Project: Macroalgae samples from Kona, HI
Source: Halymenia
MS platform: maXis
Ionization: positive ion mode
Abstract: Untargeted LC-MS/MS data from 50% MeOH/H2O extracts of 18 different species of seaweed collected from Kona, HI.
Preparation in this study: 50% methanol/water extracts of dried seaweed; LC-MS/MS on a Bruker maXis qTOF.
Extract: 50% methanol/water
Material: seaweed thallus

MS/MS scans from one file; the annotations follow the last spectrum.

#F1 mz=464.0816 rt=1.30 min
136.061 92
137.047 30
162.078 130 C7H8N5+
188.055 80
192.049 71
206.066 88
234.063 165
252.073 999
253.075 99
#F2 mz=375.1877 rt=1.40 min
82.066 34
84.043 31
86.097 41 C5H12N+
88.040 93 C3H6NO2+
90.056 73
124.040 207 C6H6NO2+
129.104 45
143.117 999 C7H15N2O+
144.120 144
145.061 122 C5H9N2O3+
159.075 58
170.045 190 C7H8NO4+
171.112 211 C8H15N2O2+
187.071 113 C7H11N2O4+
187.107 43 C8H15N2O3+
205.082 302 C7H13N2O5+
215.101 87
286.141 65 C12H20N3O5+ (C3H7NO2 lost)
#F3 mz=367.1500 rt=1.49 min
130.065 223 C9H8N+
144.081 573 C10H10N+
156.081 720 C11H10N+
158.060 118 C10H8NO+
158.097 114 C11H12N+
160.075 267 C10H10NO+
168.081 263 C12H10N+
170.060 506 C11H8NO+
182.060 407 C12H8NO+
184.075 567 C12H10NO+
188.071 351 C11H10NO2+
200.070 116 C12H10NO2+
202.086 596 C12H12NO2+
212.070 247
228.065 163
229.097 250 C13H13N2O2+
230.081 999 C13H12NO3+
231.085 157
254.081 145 C15H12NO3+
258.111 234 C15H16NO3+
332.112 245 C17H18NO6+ (H2O + NH3 lost)
350.123 125 C17H20NO7+ (NH3 lost)
#F4 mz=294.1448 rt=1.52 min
84.046 118
88.111 50
103.054 111
119.048 33
120.081 999 C8H10N+
121.084 111
123.045 51
130.050 373 C5H8NO3+
130.159 328
131.050 74
136.077 127 C8H10NO+
144.074 31
147.076 196 C5H11N2O3+
165.054 55
#F5 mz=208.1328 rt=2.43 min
79.056 206
80.059 36
95.048 35
103.054 999 C8H7+
105.072 42
107.049 575 C7H7O+
108.053 53
131.049 228 C9H7O+ (C3H11NO lost)
149.059 88 C9H9O2+ (C3H9N lost)
208.134 153 C12H18NO2+ precursor
#F6 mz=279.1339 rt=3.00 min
84.081 36
91.055 313 C7H7+
103.054 31
116.071 261 C5H10NO2+
118.065 34
119.050 286 C8H7O+
120.052 33
127.033 55
136.076 999 C8H10NO+
137.078 73
#F7 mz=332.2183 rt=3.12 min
81.034 31
84.045 49 C4H6NO+
86.097 999 C5H12N+
87.101 70
116.069 33
120.081 45 C8H10N+
127.031 120
129.104 47
147.045 36
150.089 42
161.107 33
170.073 32
183.111 60
185.097 52 C13H13O+
185.164 224
199.180 112 C11H23N2O+
200.180 30
201.130 32
215.139 41 C10H19N2O3+
219.131 45
233.149 35
#F8 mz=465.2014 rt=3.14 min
124.112 153 C8H14N+
130.032 85 C5H8NOS+
141.103 103 C7H13N2O+
148.044 77
152.106 58
169.134 999 C9H17N2O+
170.137 117
186.106 55 C8H16N3S+
197.128 124 C10H17N2O2+
205.080 69 C11H13N2S+
229.118 54 C10H17N2O4+
233.131 859 C10H21N2O2S+
234.135 100
261.126 228 C11H21N2O3S+
284.124 56 C12H18N3O5+
294.144 41 C14H20N3O4+
310.140 60 C14H20N3O5+
312.155 140 C14H22N3O5+
328.149 244 C14H22N3O6+
329.153 54
376.154 118 C15H26N3O6S+ (C3H7NO2 lost)
401.203 103 C17H29N4O7+ (CH4OS lost)
#F9 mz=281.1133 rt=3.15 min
84.080 51 C5H10N+
86.099 119
91.054 82 C7H7+
100.025 50
107.050 61 C7H7O+
120.081 999 C8H10N+
121.081 87
127.031 100
128.033 53
128.067 44
129.071 60 C10H9+
129.102 78 C6H13N2O+
130.061 53
131.048 72
154.067 44
157.066 45 C11H9O+
166.086 147 C9H12NO2+
175.086 173 C10H11N2O+
182.058 56
185.100 167
186.106 80
200.072 86 C12H10NO2+ (CH7NO3 lost)
#F10 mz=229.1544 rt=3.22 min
79.053 42 C6H7+
84.045 89 C4H6NO+
84.081 81 C5H10N+
86.096 380 C5H12N+
87.101 53
91.055 61 C7H7+
116.071 999 C5H10NO2+
117.071 56
123.067 82
127.032 298
136.039 115
137.047 76
138.056 50
148.034 41
149.050 41
150.054 230
152.069 122
164.071 184
166.049 120
167.059 134
182.079 55
210.075 58
#F11 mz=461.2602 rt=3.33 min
84.045 81 C4H6NO+
86.097 999 C5H12N+
102.055 64 C4H8NO2+
106.050 258 C3H8NO3+
127.033 74
169.098 66 C8H13N2O2+
171.076 78 C7H11N2O3+
183.112 80 C9H15N2O2+
185.098 83
186.123 124 C8H16N3O2+
199.071 118 C8H11N2O4+
199.180 958 C11H23N2O+
200.183 130
215.139 119 C10H19N2O3+
217.082 805 C8H13N2O5+
218.086 78
227.175 210 C12H23N2O2+
228.133 198 C10H18N3O3+
231.098 83 C9H15N2O5+
233.112 63 C9H17N2O5+
235.091 86
243.133 115 C11H19N2O4+
#F12 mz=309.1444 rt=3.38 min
118.065 49 C8H8N+
127.032 64
136.076 246 C8H10NO+
144.081 84 C10H10N+
145.088 39
148.075 43 C9H10NO+
155.085 39
158.096 47 C11H12N+
162.091 38
164.070 94 C9H10NO2+
172.112 111 C12H14N+
182.095 53
192.066 78 C10H10NO3+
200.107 999 C13H14NO+
201.110 115
210.077 36
218.117 120 C13H16NO2+ (C2H5NO3 lost)
228.102 69 C14H14NO2+ (CH7NO3 lost)
245.128 37
246.112 322 C14H16NO3+ (CH5NO2 lost)
247.115 43
264.123 68 C14H18NO4+ (CH3NO lost)
#F13 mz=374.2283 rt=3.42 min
82.065 41 C5H8N+
84.046 43
86.097 999 C5H12N+
87.101 66
102.056 54 C4H8NO2+
110.070 61
120.081 57 C8H10N+
127.032 59
129.103 91 C6H13N2O+
130.051 74
136.075 41 C8H10NO+
148.060 380 C5H10NO4+
159.111 69
184.075 71 C12H10NO+
185.098 149
186.103 43
187.109 89 C8H15N2O3+
199.180 501 C11H23N2O+
200.186 59
227.172 48
243.134 49 C11H19N2O4+
261.144 362 C11H21N2O5+
#F14 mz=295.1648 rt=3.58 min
86.098 42
91.055 255 C7H7+
105.070 46 C8H9+
109.064 32
117.070 31
119.049 222 C8H7O+
126.025 54
127.033 134
129.102 34
136.076 999 C8H10NO+
137.078 73
185.099 72
186.104 47
#F15 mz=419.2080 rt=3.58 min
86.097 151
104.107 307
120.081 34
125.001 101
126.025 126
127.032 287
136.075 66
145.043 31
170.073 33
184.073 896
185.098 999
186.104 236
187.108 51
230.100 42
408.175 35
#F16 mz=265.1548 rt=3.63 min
103.054 172 C8H7+
116.071 177 C5H10NO2+
117.072 36
120.081 999 C8H10N+
121.084 117
129.068 38
131.049 35
148.115 45
166.087 64 C9H12NO2+ (C5H9NO lost)
#F17 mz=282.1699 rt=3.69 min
91.054 39 C7H7+
120.081 25 C8H10N+
126.024 18
127.032 83
129.069 19 C10H9+
131.085 28 C10H11+
136.076 47 C8H10NO+
137.081 34 C5H13O4+
143.086 18 C11H11+
157.102 21
162.091 28 C10H12NO+
169.100 19
175.110 23
185.098 47
186.105 23
202.124 24
220.134 86 C13H18NO2+ (C2H6O2 lost)
246.148 131 C15H20NO2+ (2 H2O lost)
247.132 36 C15H19O3+ (H2O + NH3 lost)
264.159 318 C15H22NO3+ (H2O lost)
265.161 35
282.170 999 C15H24NO4+ precursor
#F18 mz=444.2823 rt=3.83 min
84.045 229 C4H6NO+
86.097 612 C5H12N+
101.071 352 C4H9N2O+
120.082 99 C8H10N+
127.034 77
129.101 80
132.102 258 C6H14NO2+
157.133 299 C8H17N2O+
159.113 154 C7H15N2O2+
183.077 173 C8H11N2O3+
184.075 117 C12H10NO+
185.096 243 C13H13O+
185.127 287
196.146 77
197.127 463 C8H15N5O+•
200.103 362 C8H14N3O3+
242.149 999 C11H20N3O3+
243.135 580 C14H17N3O+•
244.136 75
260.162 137
313.190 93
331.199 91
#F19 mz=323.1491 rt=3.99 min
79.055 56 C6H7+
81.071 72
91.055 290 C7H7+
105.070 536 C8H9+
119.085 278 C9H11+
120.086 56
127.032 158
131.086 127 C10H11+
133.101 183 C10H13+
136.077 69
143.087 77 C11H11+
145.066 84 C10H9O+
145.101 141 C11H13+
147.117 999 C11H15+
148.116 63
175.112 62 C12H15O+
185.096 58 C13H13O+
186.106 149
187.113 77 C13H15O+
213.092 69 C14H13O2+
235.133 58 C14H19O3+ (C3H4O3 lost)
323.145 64 C17H23O6+ precursor
#F20 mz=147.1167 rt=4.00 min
77.040 136
79.055 251
89.044 72
91.055 942 C7H7+ (C4H8 lost)
92.059 75
95.049 55
103.054 382 C8H7+ (C3H8 lost)
104.060 106
105.044 82
105.070 735 C8H9+ (C3H6 lost)
106.072 56
115.053 231
116.063 79
117.070 999 C9H9+ (C2H6 lost)
118.077 129 C9H10+•
119.084 349
145.103 70
147.116 69 C11H15+ precursor
#F21 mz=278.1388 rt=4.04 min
103.054 218 C8H7+
116.050 230 C8H6N+
117.069 207
120.081 999 C8H10N+
127.032 338
130.066 357 C9H8N+
132.082 273
143.077 225
144.081 872 C10H10N+
156.082 186
157.089 346 C11H11N+•
158.096 453 C11H12N+
160.112 384 C11H14N+
170.097 189 C12H12N+
172.112 654 C12H14N+
186.091 356 C12H12NO+ (C3H8O3 lost)
186.127 180
200.107 263 C13H14NO+ (C2H6O3 lost)
214.122 354 C14H16NO+ (CH2O2 + H2O lost)
232.132 272
234.148 274 C14H20NO2+ (CO2 lost)
260.128 244 C15H18NO3+ (H2O lost)
#F22 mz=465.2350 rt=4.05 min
86.097 734 C5H12N+
120.081 999 C8H10N+
127.033 153
129.102 523 C6H13N2O+
149.096 147 C10H13O+
159.077 574 C6H11N2O3+
166.086 975 C9H12NO2+
167.086 149 C13H11+
169.134 356 C9H17N2O+
171.115 117
183.113 266 C9H15N2O2+
184.074 268
185.097 230 C13H13O+
186.103 141 C11H12N3+
187.073 150 C10H9N3O+•
197.129 139 C10H17N2O2+
201.123 579 C9H17N2O3+
216.133 205
229.119 895 C10H17N2O4+
233.131 141
237.123 373 C12H17N2O3+
300.155 119 C13H22N3O5+
#F23 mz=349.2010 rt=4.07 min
79.055 430
91.055 753 C7H7+
93.070 734 C7H9+
105.071 564 C8H9+
109.064 999 C7H9O+
117.070 663 C9H9+
119.086 442 C9H11+
121.065 835 C8H9O+
129.069 832 C10H9+
131.085 908 C10H11+
133.064 515 C9H9O+
143.085 950 C11H11+
145.101 512 C11H13+
147.080 407 C10H11O+
155.085 477 C12H11+
157.101 733 C12H13+
159.080 575 C11H11O+
161.096 481 C11H13O+
171.116 440 C13H15+
173.095 565 C12H13O+
185.096 683 C13H13O+
199.112 412 C14H15O+
#F24 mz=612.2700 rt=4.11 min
159.076 83 C6H11N2O3+
166.087 140 C9H12NO2+
169.133 463 C9H17N2O+
184.073 142 C9H12O4+•
185.097 168 C13H13O+
186.104 73
187.070 75
197.128 197 C10H17N2O2+
233.131 999 C10H21N2O2S+
234.135 116
237.123 77 C12H17N2O3+
261.127 577
262.129 88
284.123 74
294.144 99 C14H20N3O4+
312.155 272 C14H22N3O5+
358.142 109 C15H24N3O5S+
376.153 549 C15H26N3O6S+
377.154 84
383.193 113 C17H27N4O6+
447.190 174
612.271 77 C27H42N5O9S+ precursor
#F25 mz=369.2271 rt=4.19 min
81.071 538 C6H9+
91.054 513 C7H7+
93.070 492 C7H9+
105.070 729 C8H9+
117.070 820 C9H9+
119.086 563 C9H11+
121.065 293 C8H9O+
129.069 877 C10H9+
131.085 999 C10H11+
133.101 580 C10H13+
143.086 716 C11H11+
145.101 804 C11H13+
155.085 378 C12H11+
157.101 730 C12H13+
159.117 330 C12H15+
167.073 381
171.117 336 C13H15+
173.132 299 C13H17+
181.100 373
185.097 410 C13H13O+
203.105 370
217.122 313

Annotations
F1 (464.0816): Level 2: 2-[[9-[(2S,3S,4R,5R)-3,4-dihydroxy-5-(phosphonooxymethyl)oxolan-2-yl]purin-6-yl]amino]butanedioic acid | C14H18N5O11P | [M+H]+ | c1(NC(CC(=O)O)C(=O)O)ncnc2c1ncn2C1OC(COP(=O)(O)O)C(O)C1O. Compound class: Purine nucleotides.
F2 (375.1877): C15H27N4O7+; most likely C15H26N4O7 as [M+H]+. No structure assigned. Likely class: Polypeptides.
F3 (367.1500): Formula only (level 4): C17H22N2O7, [M+H]+.
F4 (294.1448): Tentative: Phe-Gln (C14H19N3O4, [M+H]+), NC(=O)CCC(NC(=O)C(N)Cc1ccccc1)C(=O)O, or a close isomer. Belongs to Organic acids and derivatives > Carboxylic acids and derivatives.
F5 (208.1328): Ion formula C12H18NO2+; adduct and structure open.
F6 (279.1339): tyrosyl-proline, NC(Cc1ccc(O)cc1)C(=O)N1CCCC1C(=O)O or a close isomer (C14H18N2O4, [M+H]+). Likely class: Carboxylic acids and derivatives.
Ranked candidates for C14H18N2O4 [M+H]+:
- tyrosyl-proline, NC(Cc1ccc(O)cc1)C(=O)N1CCCC1C(=O)O, p=94%
- something else, p=6%
F7 (332.2183): Ion formula C15H30N3O5+; adduct and structure open.
Ranked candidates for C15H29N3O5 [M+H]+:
- Leu-Leu-Ser, CC(C)CC(N)C(=O)NC(CC(C)C)C(=O)NC(CO)C(=O)O, p=8%
- Marimastat, CNC(=O)C(NC(=O)C(CC(C)C)C(O)C(=O)NO)C(C)(C)C, p=6%
- Leu-Val-Thr, CC(C)CC(N)C(=O)NC(C(=O)NC(C(=O)O)C(C)O)C(C)C, p=6%
- Leu-Ile-Ser, CCC(C)C(NC(=O)C(N)CC(C)C)C(=O)NC(CO)C(=O)O, p=5%
- Ile-Leu-Ser, CCC(C)C(N)C(=O)NC(CC(C)C)C(=O)NC(CO)C(=O)O, p=5%
- something else, p=70%
F8 (465.2014): C18H33N4O8S+; most likely C18H32N4O8S as [M+H]+. No structure assigned. Likely class: Polypeptides.
F9 (281.1133): Asp-Phe, NC(CC(=O)O)C(=O)NC(Cc1ccccc1)C(=O)O or a close isomer (C13H16N2O5, [M+H]+). Likely class: Carboxylic acids and derivatives.
Ranked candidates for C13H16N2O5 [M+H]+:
- Asp-Phe, NC(CC(=O)O)C(=O)NC(Cc1ccccc1)C(=O)O, p=94%
- something else, p=6%
F10 (229.1544): C11H21N2O3+; most likely C11H20N2O3 as [M+H]+. No structure assigned. Likely class: Carboxylic acids and derivatives.
F11 (461.2602): C20H37N4O8+; most likely C20H36N4O8 as [M+H]+. No structure assigned. Likely class: Polypeptides.
F12 (309.1444): Ion formula C15H21N2O5+; adduct and structure open.
F13 (374.2283): C17H32N3O6+; most likely C17H31N3O6 as [M+H]+. No structure assigned.
Ranked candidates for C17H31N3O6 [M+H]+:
- Ile-Ile-Glu, CCC(C)C(N)C(=O)NC(C(=O)NC(CCC(=O)O)C(=O)O)C(C)CC, p=6%
- Leu-Leu-Glu, CC(C)CC(N)C(=O)NC(CC(C)C)C(=O)NC(CCC(=O)O)C(=O)O, p=6%
- Ile-Leu-Glu, CCC(C)C(N)C(=O)NC(CC(C)C)C(=O)NC(CCC(=O)O)C(=O)O, p=5%
- something else, p=83%
F14 (295.1648): H-Tyr-Leu-OH, CC(C)CC(NC(=O)C(N)Cc1ccc(O)cc1)C(=O)O or a close isomer (C15H22N2O4, [M+H]+). Likely class: Carboxylic acids and derivatives.
Ranked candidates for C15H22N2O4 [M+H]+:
- H-Tyr-Leu-OH, CC(C)CC(NC(=O)C(N)Cc1ccc(O)cc1)C(=O)O, p=39%
- H-Tyr-Ile-OH, CCC(C)C(NC(=O)C(N)Cc1ccc(O)cc1)C(=O)O, p=9%
- something else, p=52%
F15 (419.2080): Unassigned.
F16 (265.1548): C14H21N2O3+; most likely C14H20N2O3 as [M+H]+. No structure assigned. Likely class: Carboxylic acids and derivatives.
F17 (282.1699): Ion formula C15H24NO4+; adduct and structure open.
F18 (444.2823): C20H38N5O6+; most likely C20H37N5O6 as [M+H]+. No structure assigned.
F19 (323.1491): C17H23O6+; most likely C17H22O6 as [M+H]+. No structure assigned.
F20 (147.1167): Ion formula C11H15+; adduct and structure open.
F21 (278.1388): C15H20NO4+; most likely C15H19NO4 as [M+H]+. No structure assigned.
F22 (465.2350): C22H33N4O7+; most likely C22H32N4O7 as [M+H]+. No structure assigned.
Ranked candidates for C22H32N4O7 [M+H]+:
- CC(C)CC(N)C(=O)NC(CC(=O)O)C(=O)NC(C)C(=O)NC(Cc1ccccc1)C(=O)O (in silico), p=15%
- something else, p=85%
F23 (349.2010): C20H29O5+; most likely C20H28O5 as [M+H]+. No structure assigned.
Ranked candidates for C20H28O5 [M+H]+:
- CCC=CCC1C(=O)C=CC1(CCCCC1CCC(=O)O1)OC(C)=O, p=7%
- something else, p=93%
F24 (612.2700): C27H42N5O9S+; most likely C27H41N5O9S as [M+H]+. No structure assigned. Likely class: Carboxylic acids and derivatives.
F25 (369.2271): C20H33O6+; most likely C20H32O6 as [M+H]+. No structure assigned.
